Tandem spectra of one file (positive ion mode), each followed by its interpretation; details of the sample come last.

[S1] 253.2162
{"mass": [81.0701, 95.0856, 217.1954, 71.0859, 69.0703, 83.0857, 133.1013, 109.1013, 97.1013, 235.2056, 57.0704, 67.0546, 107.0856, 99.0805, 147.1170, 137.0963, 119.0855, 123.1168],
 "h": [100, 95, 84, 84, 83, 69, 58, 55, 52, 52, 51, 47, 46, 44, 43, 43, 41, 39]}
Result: Fragments: 95.0856 C7H11+, 81.0701 C6H9+. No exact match. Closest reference: 16-hydroxypalmitic acid, O=C(O)CCCCCCCCCCCCCCCO ([M+H-H2O]+ 255.2319), shifted by -2.0157 (-H2). That gives C16H29O2+. The formula is firmer than the structure. Observed at 5.1 min.

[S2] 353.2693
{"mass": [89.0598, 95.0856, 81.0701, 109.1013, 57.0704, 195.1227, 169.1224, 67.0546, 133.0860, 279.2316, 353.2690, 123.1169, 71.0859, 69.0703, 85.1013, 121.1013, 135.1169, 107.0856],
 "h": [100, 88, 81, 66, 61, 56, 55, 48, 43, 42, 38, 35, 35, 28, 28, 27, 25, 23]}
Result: Fragment formulas: 109.1013 C8H13+, 95.0856 C7H11+, 81.0701 C6H9+, 57.0704 C4H9+. The ion is C21H37O4+. Estimated probability 1.00. Observed at 5.2 min.

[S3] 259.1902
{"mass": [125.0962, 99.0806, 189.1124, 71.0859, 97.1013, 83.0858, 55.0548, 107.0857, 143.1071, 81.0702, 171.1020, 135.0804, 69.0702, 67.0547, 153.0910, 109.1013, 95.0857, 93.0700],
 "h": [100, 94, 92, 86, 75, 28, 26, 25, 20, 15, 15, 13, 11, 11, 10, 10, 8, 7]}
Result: Main product ions: 189.1124 C9H17O4+, 99.0806 C6H11O+, 97.1013 C7H13+, 71.0859 C5H11+. Ion C14H27O4+, likely [M+H]+ of C14H26O4; structure open. Likely class: Fatty Acyls. Estimated probability 0.97. Observed at 5.0 min.
Possible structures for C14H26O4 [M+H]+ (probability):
- 34% 9-(3-methylbutoxy)-9-oxononanoic acid, CC(C)CCOC(=O)CCCCCCCC(=O)O
- 14% 9-oxo-9-pentoxynonanoic acid, CCCCCOC(=O)CCCCCCCC(=O)O
- 4% 8-hexanoyloxyoctanoic acid, CCCCCC(=O)OCCCCCCCC(=O)O (in silico)
- 48% not listed

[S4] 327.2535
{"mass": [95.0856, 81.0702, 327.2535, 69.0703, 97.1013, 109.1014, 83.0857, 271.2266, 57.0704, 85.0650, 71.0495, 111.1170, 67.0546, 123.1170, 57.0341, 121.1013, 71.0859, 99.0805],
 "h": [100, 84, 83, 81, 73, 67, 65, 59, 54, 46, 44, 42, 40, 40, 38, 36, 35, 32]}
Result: Main product ions: 95.0856 C7H11+, 81.0702 C6H9+, 69.0703 C5H9+. The ion is C19H35O4+. Estimated probability 1.00. Observed at 5.0 min.

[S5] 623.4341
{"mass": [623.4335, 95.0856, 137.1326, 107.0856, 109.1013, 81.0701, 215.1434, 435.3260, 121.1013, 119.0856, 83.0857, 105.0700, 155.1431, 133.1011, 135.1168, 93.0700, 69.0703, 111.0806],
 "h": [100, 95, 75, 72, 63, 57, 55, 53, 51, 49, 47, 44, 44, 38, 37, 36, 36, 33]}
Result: Fragments: 137.1326 C10H17+, 107.0856 C8H11+, 95.0856 C7H11+. The ion is C39H59O6+. Estimated probability 0.97. Observed at 5.2 min.

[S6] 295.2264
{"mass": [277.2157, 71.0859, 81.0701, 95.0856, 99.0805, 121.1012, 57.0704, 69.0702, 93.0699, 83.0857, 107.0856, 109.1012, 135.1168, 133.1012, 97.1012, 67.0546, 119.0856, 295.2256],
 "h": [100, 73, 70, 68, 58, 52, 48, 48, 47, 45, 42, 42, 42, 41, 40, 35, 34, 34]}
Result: Main product ions: 277.2157 C18H29O2+, 71.0859 C5H11+. The ion is C18H31O3+. Estimated probability 1.00. Observed at 5.2 min.

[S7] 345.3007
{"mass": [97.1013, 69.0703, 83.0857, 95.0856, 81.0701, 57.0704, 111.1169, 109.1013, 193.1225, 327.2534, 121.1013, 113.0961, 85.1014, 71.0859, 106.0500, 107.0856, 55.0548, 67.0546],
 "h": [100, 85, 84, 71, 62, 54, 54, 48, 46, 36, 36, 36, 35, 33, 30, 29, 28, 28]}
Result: Assigned ions: 97.1013 C7H13+, 83.0857 C6H11+, 69.0703 C5H9+. Ion C20H41O4+, likely [M+H]+ of C20H40O4; structure open. Likely class: Fatty Acyls. Estimated probability 0.99. Observed at 5.1 min.

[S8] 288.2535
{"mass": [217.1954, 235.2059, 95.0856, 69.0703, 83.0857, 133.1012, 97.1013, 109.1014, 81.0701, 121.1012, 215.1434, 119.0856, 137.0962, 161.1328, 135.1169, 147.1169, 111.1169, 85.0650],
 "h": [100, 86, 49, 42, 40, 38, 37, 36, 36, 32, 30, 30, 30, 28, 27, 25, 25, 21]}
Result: Main product ions: 235.2059 C16H27O+, 217.1954 C16H25+, 95.0856 C7H11+, 69.0703 C5H9+. Ion C16H34NO3+, likely [M+NH4]+ of C16H30O3; structure open. Estimated probability 0.97. Observed at 5.1 min.

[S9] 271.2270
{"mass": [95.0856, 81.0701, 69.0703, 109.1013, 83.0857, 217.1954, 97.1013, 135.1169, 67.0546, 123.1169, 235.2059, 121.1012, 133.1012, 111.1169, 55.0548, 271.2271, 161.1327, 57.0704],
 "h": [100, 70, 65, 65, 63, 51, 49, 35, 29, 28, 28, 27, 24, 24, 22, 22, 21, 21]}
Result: Fragments: 109.1013 C8H13+, 95.0856 C7H11+, 81.0701 C6H9+, 69.0703 C5H9+. Level 3: related to FA 18:2;O, with -C2H2 (-26.0157 Da). Likely C16H30O3, observed as [M+H]+. Reads as C2H2 fewer. The scaffold is a hypothesis. Observed at 5.2 min.

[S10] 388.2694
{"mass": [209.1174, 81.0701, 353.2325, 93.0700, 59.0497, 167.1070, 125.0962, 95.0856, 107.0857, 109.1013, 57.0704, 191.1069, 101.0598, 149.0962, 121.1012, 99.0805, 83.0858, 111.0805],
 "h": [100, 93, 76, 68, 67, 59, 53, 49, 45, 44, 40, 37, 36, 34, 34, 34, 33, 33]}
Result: Peaks explained: 353.2325 C20H33O5+, 209.1174 C12H17O3+, 93.0700 C7H9+, 81.0701 C6H9+. Best ion formula, uncertain: C20H38NO6+. Estimated probability 0.56. Observed at 5.1 min.

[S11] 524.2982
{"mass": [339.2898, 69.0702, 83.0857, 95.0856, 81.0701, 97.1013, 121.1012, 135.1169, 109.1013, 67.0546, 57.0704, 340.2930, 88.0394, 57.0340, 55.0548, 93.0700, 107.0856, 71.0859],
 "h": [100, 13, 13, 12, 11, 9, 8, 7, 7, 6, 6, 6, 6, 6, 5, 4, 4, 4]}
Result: Peaks explained: 339.2898 C21H39O3+, 83.0857 C6H11+, 69.0702 C5H9+. The ion is C24H47NO9P+. Likely class: Glycerophospholipids. Estimated probability 1.00. Observed at 5.1 min.

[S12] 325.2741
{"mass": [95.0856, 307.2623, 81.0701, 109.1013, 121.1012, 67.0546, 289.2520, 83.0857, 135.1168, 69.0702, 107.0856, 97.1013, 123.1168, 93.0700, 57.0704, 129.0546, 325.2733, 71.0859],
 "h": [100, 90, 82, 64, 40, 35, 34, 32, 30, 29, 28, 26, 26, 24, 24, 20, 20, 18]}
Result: Fragments: 307.2623 C20H35O2+, 109.1013 C8H13+, 95.0856 C7H11+, 83.0857 C6H11+, 81.0701 C6H9+, 67.0546 C5H7+. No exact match. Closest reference: FA 16:1 ([M+H-H2O]+ 237.2213), shifted by +88.0524 (+C4H8O2). Ion formula C20H37O3+. The link is tentative. Observed at 5.1 min.

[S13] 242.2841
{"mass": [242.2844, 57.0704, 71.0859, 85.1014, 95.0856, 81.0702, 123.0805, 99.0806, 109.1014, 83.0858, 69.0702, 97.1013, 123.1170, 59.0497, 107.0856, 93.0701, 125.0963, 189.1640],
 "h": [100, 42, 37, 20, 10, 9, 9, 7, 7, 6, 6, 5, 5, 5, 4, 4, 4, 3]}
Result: Fragment formulas: 85.1014 C6H13+, 71.0859 C5H11+, 57.0704 C4H9+. The ion is C16H36N+. Likely class: Organonitrogen compounds. Estimated probability 1.00. Observed at 5.0 min.

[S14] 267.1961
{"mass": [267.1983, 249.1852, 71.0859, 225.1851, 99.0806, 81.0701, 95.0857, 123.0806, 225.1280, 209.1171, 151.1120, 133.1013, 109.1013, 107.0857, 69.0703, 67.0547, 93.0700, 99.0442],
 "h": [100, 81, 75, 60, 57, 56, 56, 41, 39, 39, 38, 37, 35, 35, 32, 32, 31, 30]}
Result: Main product ions: 249.1852 C16H25O2+, 99.0806 C6H11O+, 81.0701 C6H9+, 71.0859 C5H11+. Level 3: related to FA 18:3;O, with -C2H4 (-28.0313 Da). So [M+H]+ of C16H26O3. The scaffold is a hypothesis. Observed at 5.0 min.

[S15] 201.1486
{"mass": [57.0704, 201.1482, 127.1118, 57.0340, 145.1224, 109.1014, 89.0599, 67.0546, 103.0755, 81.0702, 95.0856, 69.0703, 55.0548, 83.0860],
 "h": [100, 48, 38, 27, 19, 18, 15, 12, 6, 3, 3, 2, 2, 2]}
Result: Main product ions: 145.1224 C8H17O2+, 127.1118 C8H15O+, 57.0704 C4H9+, 57.0340 C3H5O+. The ion is C11H21O3+. Estimated probability 1.00. Observed at 5.0 min.

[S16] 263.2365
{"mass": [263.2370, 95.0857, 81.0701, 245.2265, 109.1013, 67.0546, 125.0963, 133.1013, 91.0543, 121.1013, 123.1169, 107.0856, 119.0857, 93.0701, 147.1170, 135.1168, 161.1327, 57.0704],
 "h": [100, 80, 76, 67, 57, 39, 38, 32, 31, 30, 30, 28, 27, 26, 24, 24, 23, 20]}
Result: The ion is C18H31O+. Likely class: Fatty Acyls. Estimated probability 1.00. Observed at 5.0 min.

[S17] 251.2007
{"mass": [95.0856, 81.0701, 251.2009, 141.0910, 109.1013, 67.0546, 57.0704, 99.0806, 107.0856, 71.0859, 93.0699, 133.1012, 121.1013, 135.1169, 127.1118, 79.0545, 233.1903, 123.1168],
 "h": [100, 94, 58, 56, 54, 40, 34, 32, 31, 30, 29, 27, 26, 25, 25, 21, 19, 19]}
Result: Peaks explained: 141.0910 C8H13O2+, 109.1013 C8H13+, 95.0856 C7H11+, 81.0701 C6H9+, 67.0546 C5H7+, 57.0704 C4H9+. The ion is C16H27O2+. Estimated probability 1.00. Observed at 5.1 min.

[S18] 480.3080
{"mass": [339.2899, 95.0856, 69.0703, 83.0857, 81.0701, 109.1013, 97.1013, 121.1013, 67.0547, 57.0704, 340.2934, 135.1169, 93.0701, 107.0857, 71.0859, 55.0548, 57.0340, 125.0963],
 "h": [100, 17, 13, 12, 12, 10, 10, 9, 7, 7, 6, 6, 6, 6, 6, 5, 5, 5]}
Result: Assigned ions: 339.2899 C21H39O3+, 109.1013 C8H13+, 95.0856 C7H11+, 83.0857 C6H11+, 81.0701 C6H9+, 69.0703 C5H9+. Level 3: LPE 18:1 | C23H46NO7P | [M+H]+. Observed at 5.2 min.

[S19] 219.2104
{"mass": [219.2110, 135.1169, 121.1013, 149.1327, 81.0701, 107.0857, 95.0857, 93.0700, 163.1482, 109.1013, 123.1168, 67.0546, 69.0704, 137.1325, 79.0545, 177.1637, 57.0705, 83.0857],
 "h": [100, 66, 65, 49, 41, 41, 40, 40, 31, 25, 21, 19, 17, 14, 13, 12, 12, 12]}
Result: Main product ions: 149.1327 C11H17+, 135.1169 C10H15+, 107.0857 C8H11+, 95.0857 C7H11+, 93.0700 C7H9+, 81.0701 C6H9+. The ion is C16H27+. Estimated probability 0.92. Observed at 5.1 min.

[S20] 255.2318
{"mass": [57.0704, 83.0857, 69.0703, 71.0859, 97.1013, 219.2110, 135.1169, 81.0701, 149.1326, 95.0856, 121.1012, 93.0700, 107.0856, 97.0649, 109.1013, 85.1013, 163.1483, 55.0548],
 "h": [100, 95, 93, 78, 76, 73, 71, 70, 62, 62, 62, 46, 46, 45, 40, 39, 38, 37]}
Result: Fragment formulas: 219.2110 C16H27+, 97.1013 C7H13+, 83.0857 C6H11+, 71.0859 C5H11+, 69.0703 C5H9+, 57.0704 C4H9+. The ion is C16H31O2+. Likely class: Fatty Acyls. Estimated probability 1.00. Observed at 5.1 min.

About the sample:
Source: Homo sapiens
MS platform: Q Exactive
Extract: ethanol-water (9:1)
Method: C18 positive ESI, Q Exactive
Material: vagina
Clinical group: healthy
Dataset: Amerindians UrbanizationGradient
Keywords: feces, urine, skin, urban
Repository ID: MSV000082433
